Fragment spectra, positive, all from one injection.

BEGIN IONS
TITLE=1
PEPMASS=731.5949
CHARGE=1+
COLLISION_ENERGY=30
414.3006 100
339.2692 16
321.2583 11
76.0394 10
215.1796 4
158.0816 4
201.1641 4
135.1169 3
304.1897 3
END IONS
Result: C44H79N2O6+; most likely C44H75NO6 as [M+NH4]+. No structure assigned. Likely class: Steroids and steroid derivatives. Estimated probability 0.95. Elutes at 1.4 min.
Peak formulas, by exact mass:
  m/z 414.3006 C26H40NO3+
  m/z 339.2692 C24H35O+
  m/z 321.2583 C24H33+
  m/z 215.1796 C16H23+
  m/z 158.0816 C7H12NO3+
  m/z 76.0394 C2H6NO2+
Chance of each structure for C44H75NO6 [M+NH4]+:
  CCCCCCCCC=CCCCCCCCC(=O)OC1CCC2(C)C(C1)CC(O)C1C2CCC2(C)C(C(C)CCC(=O)NCC(=O)O)CCC12 (in silico): 0.11
  CCCCCCCCC=CCCCCCCCC(=O)OC1CCC2(C)C(CCC3C2CC(O)C2(C)C(C(C)CCC(=O)NCC(=O)O)CCC32)C1 (in silico): 0.04
  CCCCCCC(O)CC=CCCCCCCCC(=O)OC1CC2C(CCC3CCCCC32C)C2CCC(C(C)CCC(=O)NCC(=O)O)C12C (in silico): 0.03
  other: 0.82

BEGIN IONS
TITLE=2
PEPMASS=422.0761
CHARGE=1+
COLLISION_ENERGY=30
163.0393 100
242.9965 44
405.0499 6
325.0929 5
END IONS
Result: C15H20NO11S+; most likely C15H16O11S as [M+NH4]+. No structure assigned. Estimated probability 0.96. Elutes at 1.4 min.
Peak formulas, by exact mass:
  m/z 405.0499 C15H17O11S+ (loss of NH3)
  m/z 325.0929 C15H17O8+ (loss of H3NO3S)
  m/z 242.9965 C9H7O6S+
  m/z 163.0393 C9H7O3+

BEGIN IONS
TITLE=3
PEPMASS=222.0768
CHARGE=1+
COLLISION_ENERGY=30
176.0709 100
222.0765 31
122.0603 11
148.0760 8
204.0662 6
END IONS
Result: C11H12NO4+; most likely C11H11NO4 as [M+H]+. No structure assigned. Estimated probability 0.97. Elutes at 2.0 min.
Peak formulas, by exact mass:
  m/z 222.0765 C11H12NO4+ (precursor)
  m/z 204.0662 C11H10NO3+ (loss of H2O)
  m/z 176.0709 C10H10NO2+ (loss of CH2O2)
  m/z 148.0760 C9H10NO+ (loss of C2H2O3)
  m/z 122.0603 C7H8NO+

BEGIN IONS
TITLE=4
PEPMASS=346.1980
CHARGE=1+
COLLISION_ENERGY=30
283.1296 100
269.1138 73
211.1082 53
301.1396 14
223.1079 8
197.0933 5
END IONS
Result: Level 4: C15H27N3O6 | [M+H]+. Elutes at 2.5 min.
Peak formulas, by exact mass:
  m/z 301.1396 C13H21N2O6+ (loss of C2H7N)
  m/z 283.1296 C13H19N2O5+ (loss of C2H9NO)
  m/z 269.1138 C12H17N2O5+ (loss of C3H11NO)
  m/z 211.1082 C10H15N2O3+
  m/z 197.0933 C9H13N2O3+

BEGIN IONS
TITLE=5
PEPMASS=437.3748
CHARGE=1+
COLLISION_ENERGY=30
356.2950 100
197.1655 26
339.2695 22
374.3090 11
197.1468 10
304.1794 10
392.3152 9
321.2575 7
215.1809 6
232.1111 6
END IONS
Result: Ion formula C26H49N2O3+; adduct and structure open. Estimated probability 0.99. Elutes at 1.6 min.
Peak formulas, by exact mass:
  m/z 356.2950 C24H38NO+ (loss of C2H11NO2)
  m/z 215.1809 C16H23+
  m/z 197.1655 C11H21N2O+

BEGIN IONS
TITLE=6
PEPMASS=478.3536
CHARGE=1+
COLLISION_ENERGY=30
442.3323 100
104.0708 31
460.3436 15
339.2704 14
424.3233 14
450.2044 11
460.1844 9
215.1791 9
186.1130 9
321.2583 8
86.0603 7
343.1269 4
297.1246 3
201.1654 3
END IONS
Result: C28H48NO5+; most likely C28H47NO5 as [M+H]+. No structure assigned. Likely class: Steroids and steroid derivatives. Estimated probability 0.91. Elutes at 2.0 min.
Peak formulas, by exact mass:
  m/z 460.3436 C28H46NO4+ (loss of H2O)
  m/z 442.3323 C28H44NO3+ (loss of 2 H2O)
  m/z 424.3233 C28H42NO2+ (loss of 3 H2O)
  m/z 215.1791 C16H23+
  m/z 186.1130 C9H16NO3+
  m/z 104.0708 C4H10NO2+
  m/z 86.0603 C4H8NO+

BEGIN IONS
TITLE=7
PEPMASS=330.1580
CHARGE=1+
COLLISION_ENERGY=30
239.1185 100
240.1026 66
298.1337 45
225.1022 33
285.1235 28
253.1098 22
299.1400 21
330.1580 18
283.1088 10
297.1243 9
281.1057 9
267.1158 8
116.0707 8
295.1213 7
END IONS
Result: No confident match or formula. Elutes at 1.7 min.

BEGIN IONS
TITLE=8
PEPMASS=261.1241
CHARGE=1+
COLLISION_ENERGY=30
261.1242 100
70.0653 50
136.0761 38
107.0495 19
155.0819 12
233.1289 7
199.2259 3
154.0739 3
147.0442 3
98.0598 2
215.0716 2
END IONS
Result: Neutral formula C14H16N2O3 ([M+H]+); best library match cyclo(tyrosyl-prolyl), SMILES O=C1C(Cc2ccc(O)cc2)N=C(O)C2CCCN12. (Carboxylic acids and derivatives). Elutes at 1.9 min.
Peak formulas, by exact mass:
  m/z 261.1242 C14H17N2O3+ (precursor)
  m/z 233.1289 C13H17N2O2+ (loss of CO)
  m/z 155.0819 C7H11N2O2+
  m/z 147.0442 C9H7O2+
  m/z 136.0761 C8H10NO+ tyrosine immonium
  m/z 107.0495 C7H7O+ hydroxybenzyl
  m/z 98.0598 C5H8NO+
  m/z 70.0653 C4H8N+ pyrrolinium (proline/pyrrolidine immonium)

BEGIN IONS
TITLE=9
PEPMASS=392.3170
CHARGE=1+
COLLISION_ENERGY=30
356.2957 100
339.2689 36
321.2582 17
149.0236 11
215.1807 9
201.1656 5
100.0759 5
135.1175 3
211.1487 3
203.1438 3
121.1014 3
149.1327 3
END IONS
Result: Ion formula C24H42NO3+; adduct and structure open. Likely class: Steroids and steroid derivatives. Estimated probability 1.00. Elutes at 1.6 min.
Peak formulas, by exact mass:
  m/z 356.2957 C24H38NO+ (loss of 2 H2O)
  m/z 339.2689 C24H35O+ (loss of 2 H2O + NH3)
  m/z 321.2582 C24H33+ (loss of H9NO3)
  m/z 215.1807 C16H23+
  m/z 149.0236 C8H5O3+
  m/z 100.0759 C5H10NO+

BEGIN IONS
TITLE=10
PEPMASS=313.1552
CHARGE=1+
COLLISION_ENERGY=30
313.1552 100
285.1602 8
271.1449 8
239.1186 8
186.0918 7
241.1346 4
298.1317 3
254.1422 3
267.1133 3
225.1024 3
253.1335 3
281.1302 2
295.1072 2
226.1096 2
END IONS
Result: Ion formula C18H21N2O3+; adduct and structure open. Estimated probability 0.92. Elutes at 1.5 min.
Peak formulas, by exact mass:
  m/z 313.1552 C18H21N2O3+ (precursor)
  m/z 298.1317 C17H18N2O3+•
  m/z 285.1602 C17H21N2O2+ (loss of CO)
  m/z 271.1449 C16H19N2O2+ (loss of C2H2O)
  m/z 267.1133 C16H15N2O2+ (loss of C2H6O)
  m/z 254.1422 C16H18N2O+•
  m/z 253.1335 C16H17N2O+ (loss of C2H4O2)
  m/z 241.1346 C15H17N2O+ (loss of C3H4O2)
  m/z 239.1186 C15H15N2O+ (loss of C3H6O2)
  m/z 225.1024 C14H13N2O+ (loss of C4H8O2)
  m/z 186.0918 C12H12NO+

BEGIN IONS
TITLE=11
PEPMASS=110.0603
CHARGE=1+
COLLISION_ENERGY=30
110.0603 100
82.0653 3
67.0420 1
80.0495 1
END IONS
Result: Ion formula C6H8NO+; adduct and structure open. Possibly formed in the source. Estimated probability 1.00. Elutes at 1.4 min.
Peak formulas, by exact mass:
  m/z 110.0603 C6H8NO+ (precursor)
  m/z 82.0653 C5H8N+ (loss of CO)
  m/z 80.0495 C5H6N+ (loss of CH2O)

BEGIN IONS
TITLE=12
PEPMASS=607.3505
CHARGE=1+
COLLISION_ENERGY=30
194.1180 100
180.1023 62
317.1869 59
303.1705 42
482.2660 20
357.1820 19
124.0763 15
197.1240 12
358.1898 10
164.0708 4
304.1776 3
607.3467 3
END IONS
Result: C34H47N4O6+; most likely C34H46N4O6 as [M+H]+. No structure assigned. Likely class: Tetrapyrroles and derivatives. Estimated probability 0.95. Elutes at 1.5 min.
Peak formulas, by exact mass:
  m/z 607.3467 C34H47N4O6+ (precursor)
  m/z 482.2660 C27H36N3O5+
  m/z 357.1820 C20H25N2O4+
  m/z 317.1869 C18H25N2O3+
  m/z 303.1705 C17H23N2O3+
  m/z 197.1240 C5H17N4O4+
  m/z 194.1180 C11H16NO2+
  m/z 180.1023 C10H14NO2+
  m/z 124.0763 C7H10NO+

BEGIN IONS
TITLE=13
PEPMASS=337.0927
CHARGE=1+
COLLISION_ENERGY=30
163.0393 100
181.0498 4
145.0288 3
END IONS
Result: Ion formula C16H17O8+; adduct and structure open. Likely class: Cinnamic acids and derivatives. Estimated probability 1.00. Elutes at 1.4 min.
Peak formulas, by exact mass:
  m/z 181.0498 C9H9O4+
  m/z 163.0393 C9H7O3+

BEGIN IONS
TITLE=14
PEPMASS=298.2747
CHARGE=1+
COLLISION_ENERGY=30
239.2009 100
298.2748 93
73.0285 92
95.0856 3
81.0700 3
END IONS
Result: Ion formula C18H36NO2+; adduct and structure open. Estimated probability 0.99. Elutes at 2.0 min.
Peak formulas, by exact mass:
  m/z 298.2748 C18H36NO2+ (precursor)
  m/z 239.2009 C15H27O2+ (loss of C3H9N)
  m/z 73.0285 C3H5O2+

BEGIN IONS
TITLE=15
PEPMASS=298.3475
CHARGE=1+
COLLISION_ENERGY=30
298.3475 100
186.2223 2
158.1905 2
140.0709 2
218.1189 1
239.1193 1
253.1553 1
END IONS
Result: Ion formula C20H44N+; adduct and structure open. Likely class: Organonitrogen compounds. Estimated probability 0.95. Elutes at 1.7 min.
Peak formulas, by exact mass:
  m/z 298.3475 C20H44N+ (precursor)
  m/z 186.2223 C12H28N+
  m/z 158.1905 C10H24N+

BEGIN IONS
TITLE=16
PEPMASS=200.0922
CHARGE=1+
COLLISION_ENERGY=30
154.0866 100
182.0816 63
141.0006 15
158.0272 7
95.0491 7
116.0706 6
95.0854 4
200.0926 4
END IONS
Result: C9H14NO4+; most likely C9H13NO4 as [M+H]+. No structure assigned. Likely class: Carboxylic acids and derivatives. Estimated probability 0.89. Elutes at 2.1 min.
Peak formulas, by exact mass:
  m/z 200.0926 C9H14NO4+ (precursor)
  m/z 182.0816 C9H12NO3+ (loss of H2O)
  m/z 154.0866 C8H12NO2+ (loss of CH2O2)
  m/z 116.0706 C5H10NO2+ (loss of C4H4O2)
  m/z 95.0854 C7H11+
  m/z 95.0491 C6H7O+
Chance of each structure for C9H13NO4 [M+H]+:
  1-(2-oxobutanoyl)pyrrolidine-2-carboxylic acid, CCC(=O)C(=O)N1CCCC1C(=O)O: 0.06
  C#CCCCC(=O)NC(CO)C(=O)O (in silico): 0.05
  1-(3-oxobutanoyl)pyrrolidine-2-carboxylic acid, CC(=O)CC(=O)N1CCCC1C(=O)O (in silico): 0.04
  other: 0.85

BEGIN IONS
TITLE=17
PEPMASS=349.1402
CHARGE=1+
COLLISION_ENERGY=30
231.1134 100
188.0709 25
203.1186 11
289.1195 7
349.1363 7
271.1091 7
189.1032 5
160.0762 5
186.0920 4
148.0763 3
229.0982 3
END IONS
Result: Ion formula C17H21N2O6+; adduct and structure open. Estimated probability 0.98. Elutes at 1.5 min.
Peak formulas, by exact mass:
  m/z 349.1363 C17H21N2O6+ (precursor)
  m/z 289.1195 C15H17N2O4+ (loss of C2H4O2)
  m/z 271.1091 C15H15N2O3+ (loss of C2H6O3)
  m/z 231.1134 C13H15N2O2+
  m/z 203.1186 C12H15N2O+
  m/z 189.1032 C11H13N2O+
  m/z 188.0709 C11H10NO2+
  m/z 186.0920 C12H12NO+
  m/z 160.0762 C10H10NO+

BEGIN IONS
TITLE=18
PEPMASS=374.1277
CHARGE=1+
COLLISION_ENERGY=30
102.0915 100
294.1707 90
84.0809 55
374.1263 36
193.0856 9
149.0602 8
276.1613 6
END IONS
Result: C16H24NO7S+; most likely C16H23NO7S as [M+H]+. No structure assigned. Estimated probability 0.94. Elutes at 1.4 min.
Peak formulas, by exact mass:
  m/z 374.1263 C16H24NO7S+ (precursor)
  m/z 294.1707 C16H24NO4+ (loss of SO3)
  m/z 193.0856 C11H13O3+
  m/z 149.0602 C9H9O2+
  m/z 102.0915 C5H12NO+
  m/z 84.0809 C5H10N+
Chance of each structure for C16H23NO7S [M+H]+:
  O=C(CCCCc1ccc(O)c(OS(=O)(=O)O)c1)N1CCC(O)CC1: 0.46
  O=C(CCCCc1ccc(O)c(OS(=O)(=O)O)c1)N1CCCC(O)C1 (in silico): 0.03
  other: 0.51

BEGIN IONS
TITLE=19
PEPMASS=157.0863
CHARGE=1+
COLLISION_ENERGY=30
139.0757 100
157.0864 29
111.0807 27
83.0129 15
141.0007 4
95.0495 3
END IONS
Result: C8H13O3+; most likely C8H12O3 as [M+H]+. No structure assigned. Estimated probability 0.94. Elutes at 2.1 min.
Peak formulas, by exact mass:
  m/z 157.0864 C8H13O3+ (precursor)
  m/z 139.0757 C8H11O2+ (loss of H2O)
  m/z 111.0807 C7H11O+ (loss of CH2O2)
  m/z 83.0129 C4H3O2+ (loss of C4H10O)

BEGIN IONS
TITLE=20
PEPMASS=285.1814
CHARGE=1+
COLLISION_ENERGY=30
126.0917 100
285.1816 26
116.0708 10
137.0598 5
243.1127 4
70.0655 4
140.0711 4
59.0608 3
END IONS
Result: Ion formula C14H25N2O4+; adduct and structure open. Estimated probability 0.97. Elutes at 2.1 min.
Peak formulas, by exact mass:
  m/z 285.1816 C14H25N2O4+ (precursor)
  m/z 137.0598 C8H9O2+
  m/z 126.0917 C7H12NO+
  m/z 116.0708 C5H10NO2+
  m/z 70.0655 C4H8N+

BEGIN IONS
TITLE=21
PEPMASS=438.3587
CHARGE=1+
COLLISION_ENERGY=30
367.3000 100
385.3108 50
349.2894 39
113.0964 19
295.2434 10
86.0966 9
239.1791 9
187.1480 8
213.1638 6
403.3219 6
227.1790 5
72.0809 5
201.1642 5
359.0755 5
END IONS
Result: Ion formula C26H48NO4+; adduct and structure open. Likely class: Steroids and steroid derivatives. Estimated probability 0.97. Elutes at 1.5 min.
Peak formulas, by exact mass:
  m/z 403.3219 C26H43O3+ (loss of H2O + NH3)
  m/z 385.3108 C26H41O2+ (loss of 2 H2O + NH3)
  m/z 367.3000 C26H39O+ (loss of H9NO3)
  m/z 349.2894 C26H37+ (loss of H11NO4)
  m/z 239.1791 C18H23+
  m/z 213.1638 C16H21+
  m/z 201.1642 C15H21+
  m/z 187.1480 C14H19+
  m/z 113.0964 C7H13O+

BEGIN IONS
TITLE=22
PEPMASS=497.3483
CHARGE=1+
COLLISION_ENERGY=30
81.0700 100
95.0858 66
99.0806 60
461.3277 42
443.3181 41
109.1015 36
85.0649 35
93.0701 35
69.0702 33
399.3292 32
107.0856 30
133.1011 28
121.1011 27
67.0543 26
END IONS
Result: Ion formula probably C28H49O7+. This ion alone may not settle the call. Estimated probability 0.54. Elutes at 1.5 min.
Peak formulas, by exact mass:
  m/z 461.3277 C28H45O5+ (loss of 2 H2O)
  m/z 443.3181 C28H43O4+ (loss of 3 H2O)
  m/z 133.1011 C10H13+
  m/z 121.1011 C9H13+
  m/z 109.1015 C8H13+
  m/z 107.0856 C8H11+
  m/z 99.0806 C6H11O+
  m/z 95.0858 C7H11+
  m/z 93.0701 C7H9+
  m/z 85.0649 C5H9O+
  m/z 81.0700 C6H9+
  m/z 69.0702 C5H9+
  m/z 67.0543 C5H7+

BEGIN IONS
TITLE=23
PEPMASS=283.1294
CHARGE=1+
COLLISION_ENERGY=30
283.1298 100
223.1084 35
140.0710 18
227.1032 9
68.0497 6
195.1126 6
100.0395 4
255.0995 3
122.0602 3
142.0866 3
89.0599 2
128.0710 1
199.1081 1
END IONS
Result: Ion formula C13H19N2O5+; adduct and structure open. Likely class: Carboxylic acids and derivatives. Estimated probability 0.98. Elutes at 2.3 min.
Peak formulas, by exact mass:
  m/z 283.1298 C13H19N2O5+ (precursor)
  m/z 227.1032 C10H15N2O4+ (loss of C3H4O)
  m/z 223.1084 C11H15N2O3+ (loss of C2H4O2)
  m/z 195.1126 C10H15N2O2+ (loss of C3H4O3)
  m/z 142.0866 C7H12NO2+
  m/z 140.0710 C7H10NO2+
  m/z 122.0602 C7H8NO+
  m/z 100.0395 C4H6NO2+
  m/z 89.0599 C4H9O2+
  m/z 68.0497 C4H6N+

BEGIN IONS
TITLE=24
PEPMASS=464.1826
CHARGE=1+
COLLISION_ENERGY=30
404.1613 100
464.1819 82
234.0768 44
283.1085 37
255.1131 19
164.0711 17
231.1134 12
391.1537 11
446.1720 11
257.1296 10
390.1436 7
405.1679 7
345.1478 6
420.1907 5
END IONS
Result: C25H26N3O6+; most likely C25H25N3O6 as [M+H]+. No structure assigned. Likely class: Tetrapyrroles and derivatives. Estimated probability 0.97. Elutes at 2.0 min.
Peak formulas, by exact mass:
  m/z 464.1819 C25H26N3O6+ (precursor)
  m/z 446.1720 C25H24N3O5+ (loss of H2O)
  m/z 404.1613 C23H22N3O4+ (loss of C2H4O2)
  m/z 391.1537 C22H21N3O4+•
  m/z 283.1085 C16H15N2O3+
  m/z 257.1296 C15H17N2O2+
  m/z 255.1131 C15H15N2O2+
  m/z 234.0768 C12H12NO4+
  m/z 231.1134 C13H15N2O2+
  m/z 164.0711 C9H10NO2+

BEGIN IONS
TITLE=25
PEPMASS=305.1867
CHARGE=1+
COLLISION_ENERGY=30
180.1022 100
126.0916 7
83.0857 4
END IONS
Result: Best formula C17H24N2O3 as [M+H]+; not identified further. Elutes at 1.5 min.
Peak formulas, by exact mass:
  m/z 180.1022 C10H14NO2+
  m/z 126.0916 C7H12NO+
  m/z 83.0857 C6H11+

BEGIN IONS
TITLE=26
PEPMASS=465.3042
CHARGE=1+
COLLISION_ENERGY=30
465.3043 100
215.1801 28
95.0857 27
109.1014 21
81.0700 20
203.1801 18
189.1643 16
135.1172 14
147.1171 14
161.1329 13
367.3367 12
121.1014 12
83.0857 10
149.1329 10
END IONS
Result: Level 3: related to the [M+H-2H2O]+ ion of 5beta-Cholestane-3alpha,7alpha,26-triol, CC(CO)CCCC(C)C1CCC2C3C(O)CC4CC(O)CCC4(C)C3CCC12C, with +O3S (+79.9568 Da). 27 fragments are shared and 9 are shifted. That gives C27H45O4S+. Reads as sulfate added. The formula is firmer than the structure. Elutes at 1.5 min.
Peak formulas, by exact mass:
  m/z 465.3043 C27H45O4S+ (precursor)
  m/z 215.1801 C16H23+
  m/z 203.1801 C15H23+
  m/z 189.1643 C14H21+
  m/z 161.1329 C12H17+
  m/z 149.1329 C11H17+
  m/z 147.1171 C11H15+
  m/z 135.1172 C10H15+
  m/z 121.1014 C9H13+
  m/z 109.1014 C8H13+
  m/z 95.0857 C7H11+

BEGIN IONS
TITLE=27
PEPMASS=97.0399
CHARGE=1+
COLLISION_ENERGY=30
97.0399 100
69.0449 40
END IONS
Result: C4H5N2O+; most likely C4H4N2O as [M+H]+. No structure assigned. Estimated probability 0.98. Elutes at 1.6 min.
Peak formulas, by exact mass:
  m/z 97.0399 C4H5N2O+ (precursor)
  m/z 69.0449 C3H5N2+ (loss of CO)
Chance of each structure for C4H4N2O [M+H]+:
  1H-imidazole-5-carbaldehyde, O=Cc1cnc[nH]1: 0.49
  other: 0.51

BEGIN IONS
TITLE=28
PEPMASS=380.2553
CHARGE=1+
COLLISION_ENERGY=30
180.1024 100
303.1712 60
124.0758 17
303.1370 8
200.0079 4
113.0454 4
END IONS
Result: Ion C20H34N3O4+; neutral C20H33N3O4, RDBE 6; structure open. Elutes at 1.6 min.
Peak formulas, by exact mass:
  m/z 303.1712 C17H23N2O3+ (loss of C3H11NO)
  m/z 180.1024 C10H14NO2+
  m/z 124.0758 C7H10NO+

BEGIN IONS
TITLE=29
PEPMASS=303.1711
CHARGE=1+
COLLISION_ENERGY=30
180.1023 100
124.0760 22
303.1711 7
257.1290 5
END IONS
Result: Ion formula probably C17H23N2O3+. Estimated probability 0.53. Elutes at 1.5 min.
Peak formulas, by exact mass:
  m/z 303.1711 C17H23N2O3+ (precursor)
  m/z 257.1290 C15H17N2O2+ (loss of C2H6O)
  m/z 180.1023 C10H14NO2+
  m/z 124.0760 C7H10NO+

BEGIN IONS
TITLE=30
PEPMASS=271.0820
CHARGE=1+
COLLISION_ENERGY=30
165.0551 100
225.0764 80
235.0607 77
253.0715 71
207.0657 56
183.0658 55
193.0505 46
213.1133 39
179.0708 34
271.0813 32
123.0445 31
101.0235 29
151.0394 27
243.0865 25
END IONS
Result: Ion formula C12H15O7+; adduct and structure open. Estimated probability 1.00. Elutes at 1.9 min.
Peak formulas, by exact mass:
  m/z 271.0813 C12H15O7+ (precursor)
  m/z 253.0715 C12H13O6+ (loss of H2O)
  m/z 243.0865 C11H15O6+ (loss of CO)
  m/z 235.0607 C12H11O5+ (loss of 2 H2O)
  m/z 225.0764 C11H13O5+ (loss of CH2O2)
  m/z 207.0657 C11H11O4+ (loss of CH2O2 + H2O)
  m/z 193.0505 C10H9O4+ (loss of C2H6O3)
  m/z 183.0658 C9H11O4+ (loss of C3H4O3)
  m/z 179.0708 C10H11O3+ (loss of C2H4O4)
  m/z 165.0551 C9H9O3+
  m/z 151.0394 C8H7O3+
  m/z 123.0445 C7H7O2+
  m/z 101.0235 C4H5O3+

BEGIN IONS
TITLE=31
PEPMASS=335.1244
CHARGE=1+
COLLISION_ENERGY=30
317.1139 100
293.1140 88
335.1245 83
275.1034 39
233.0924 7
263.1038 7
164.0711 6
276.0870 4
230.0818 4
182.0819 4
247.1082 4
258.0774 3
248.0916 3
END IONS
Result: Ion formula C16H19N2O6+; adduct and structure open. Estimated probability 0.99. Elutes at 2.2 min.
Peak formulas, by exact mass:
  m/z 335.1245 C16H19N2O6+ (precursor)
  m/z 317.1139 C16H17N2O5+ (loss of H2O)
  m/z 293.1140 C14H17N2O5+ (loss of C2H2O)
  m/z 276.0870 C14H14NO5+ (loss of C2H5NO)
  m/z 275.1034 C14H15N2O4+ (loss of C2H4O2)
  m/z 263.1038 C13H15N2O4+ (loss of C3H4O2)
  m/z 233.0924 C12H13N2O3+
  m/z 230.0818 C13H12NO3+
  m/z 182.0819 C9H12NO3+
  m/z 164.0711 C9H10NO2+

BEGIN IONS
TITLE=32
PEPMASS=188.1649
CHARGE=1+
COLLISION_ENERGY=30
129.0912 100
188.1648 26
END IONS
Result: Ion formula C10H22NO2+; adduct and structure open. Estimated probability 0.98. Elutes at 2.5 min.
Peak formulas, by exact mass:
  m/z 188.1648 C10H22NO2+ (precursor)
  m/z 129.0912 C7H13O2+ (loss of C3H9N)

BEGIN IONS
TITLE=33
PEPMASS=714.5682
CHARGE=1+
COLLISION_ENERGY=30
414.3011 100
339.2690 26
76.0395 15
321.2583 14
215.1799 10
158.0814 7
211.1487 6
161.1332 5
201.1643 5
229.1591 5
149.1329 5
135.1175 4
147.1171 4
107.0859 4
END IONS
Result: Ion formula probably C44H76NO6+. Likely class: Steroids and steroid derivatives. Estimated probability 0.81. Elutes at 1.4 min.
Peak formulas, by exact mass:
  m/z 414.3011 C26H40NO3+
  m/z 339.2690 C24H35O+
  m/z 321.2583 C24H33+
  m/z 229.1591 C16H21O+
  m/z 215.1799 C16H23+
  m/z 211.1487 C16H19+
  m/z 201.1643 C15H21+
  m/z 161.1332 C12H17+
  m/z 158.0814 C7H12NO3+
  m/z 149.1329 C11H17+
  m/z 147.1171 C11H15+
  m/z 135.1175 C10H15+
  m/z 76.0395 C2H6NO2+

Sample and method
Organism or sample type: Homo sapiens
Instrument: Thermo Q Exactive Plus Orbitrap
Study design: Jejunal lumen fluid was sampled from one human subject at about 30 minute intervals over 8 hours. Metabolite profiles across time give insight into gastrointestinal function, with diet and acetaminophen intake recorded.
Time: time point 10
Method: HILIC, positive mode
Material: jejunum lumen supernatant
Sample metadata: factor: Time point 10
Title: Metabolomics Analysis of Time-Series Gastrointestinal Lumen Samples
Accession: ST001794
